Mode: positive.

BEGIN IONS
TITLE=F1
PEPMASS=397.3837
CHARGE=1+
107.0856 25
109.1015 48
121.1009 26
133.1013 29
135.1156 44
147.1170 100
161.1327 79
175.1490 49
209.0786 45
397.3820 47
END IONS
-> Ion formula C29H49+; adduct and structure open. Likely class: Steroids and steroid derivatives. It comes off at 575 s.
Ranked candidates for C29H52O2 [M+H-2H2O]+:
  CCC(CCC(C)C1CCC2C3CCC4CC(O)CCC4(C)C3CC(O)C12C)C(C)C 0.06
  Stigmastane-3,6-diol, CCC(CCC(C)C1CCC2C3CC(O)C4CC(O)CCC4(C)C3CCC12C)C(C)C 0.05
  something else 0.89
Peak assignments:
  397.3820 C29H49+ precursor
  175.1490 C13H19+
  161.1327 C12H17+
  147.1170 C11H15+
  133.1013 C10H13+
  121.1009 C9H13+
  109.1015 C8H13+
  107.0856 C8H11+

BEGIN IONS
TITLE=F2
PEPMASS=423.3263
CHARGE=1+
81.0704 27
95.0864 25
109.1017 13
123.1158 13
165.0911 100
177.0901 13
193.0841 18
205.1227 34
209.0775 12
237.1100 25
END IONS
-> Ion formula C29H43O2+; adduct and structure open. Likely class: Prenol lipids. It comes off at 575 s.
Peak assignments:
  205.1227 C13H17O2+
  165.0911 C10H13O2+
  109.1017 C8H13+
  95.0864 C7H11+
  81.0704 C6H9+

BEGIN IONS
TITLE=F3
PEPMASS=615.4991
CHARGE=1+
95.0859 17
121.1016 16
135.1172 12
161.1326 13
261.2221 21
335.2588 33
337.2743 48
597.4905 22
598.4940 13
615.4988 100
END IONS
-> Ion formula C39H67O5+; adduct and structure open. Likely class: Glycerolipids. It comes off at 590 s.
Peak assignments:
  615.4988 C39H67O5+ precursor
  598.4940 C39H66O4+•
  597.4905 C39H65O4+ (loss of H2O)
  337.2743 C21H37O3+
  335.2588 C21H35O3+
  261.2221 C18H29O+
  161.1326 C12H17+
  135.1172 C10H15+
  121.1016 C9H13+
  95.0859 C7H11+

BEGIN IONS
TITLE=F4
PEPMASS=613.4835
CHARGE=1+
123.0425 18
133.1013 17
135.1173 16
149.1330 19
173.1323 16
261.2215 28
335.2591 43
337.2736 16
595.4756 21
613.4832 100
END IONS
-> Ion C39H65O5+, likely [M+H]+ of C39H64O5; structure open. It comes off at 604 s.
Peak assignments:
  613.4832 C39H65O5+ precursor
  595.4756 C39H63O4+ (loss of H2O)
  337.2736 C21H37O3+
  335.2591 C21H35O3+
  261.2215 C18H29O+
  173.1323 C13H17+
  149.1330 C11H17+
  135.1173 C10H15+
  133.1013 C10H13+

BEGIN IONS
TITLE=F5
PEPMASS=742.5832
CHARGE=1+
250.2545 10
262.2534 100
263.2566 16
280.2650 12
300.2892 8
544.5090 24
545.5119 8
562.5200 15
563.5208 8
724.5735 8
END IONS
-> Ion C42H80NO9+, likely [M+H]+ of C42H79NO9; structure open. It comes off at 621 s.
Peak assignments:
  724.5735 C42H78NO8+ (loss of H2O)
  563.5208 C40H67O+
  562.5200 C36H68NO3+
  544.5090 C36H66NO2+
  300.2892 C18H38NO2+
  280.2650 C18H34NO+
  262.2534 C18H32N+
  250.2545 C17H32N+

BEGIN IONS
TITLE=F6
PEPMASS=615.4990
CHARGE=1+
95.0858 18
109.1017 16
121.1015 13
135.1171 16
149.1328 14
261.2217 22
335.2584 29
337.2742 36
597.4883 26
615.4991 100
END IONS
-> Ion formula C39H67O5+; adduct and structure open. Likely class: Glycerolipids. It comes off at 622 s.
Peak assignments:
  615.4991 C39H67O5+ precursor
  597.4883 C39H65O4+ (loss of H2O)
  337.2742 C21H37O3+
  335.2584 C21H35O3+
  261.2217 C18H29O+
  149.1328 C11H17+
  135.1171 C10H15+
  121.1015 C9H13+
  109.1017 C8H13+
  95.0858 C7H11+

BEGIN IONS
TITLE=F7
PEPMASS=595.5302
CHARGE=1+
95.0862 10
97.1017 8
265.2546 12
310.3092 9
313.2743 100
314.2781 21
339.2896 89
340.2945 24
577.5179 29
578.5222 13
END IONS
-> Ion formula probably C37H71O5+. It comes off at 653 s.
Peak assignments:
  577.5179 C37H69O4+ (loss of H2O)
  339.2896 C21H39O3+
  313.2743 C19H37O3+
  97.1017 C7H13+
  95.0862 C7H11+

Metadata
Source given for the study: food metagenome
Acquired on: maXis
Preparation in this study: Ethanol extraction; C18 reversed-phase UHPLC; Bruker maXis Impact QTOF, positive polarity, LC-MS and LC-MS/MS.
Setting: Amazon food
Extract: ethanol
Food: Boiled yucca
Material: food
Method: C18 RP-UHPLC, maXis Impact, positive mode
Project: UrbanizationGradient Foods
Keywords: food, amazon
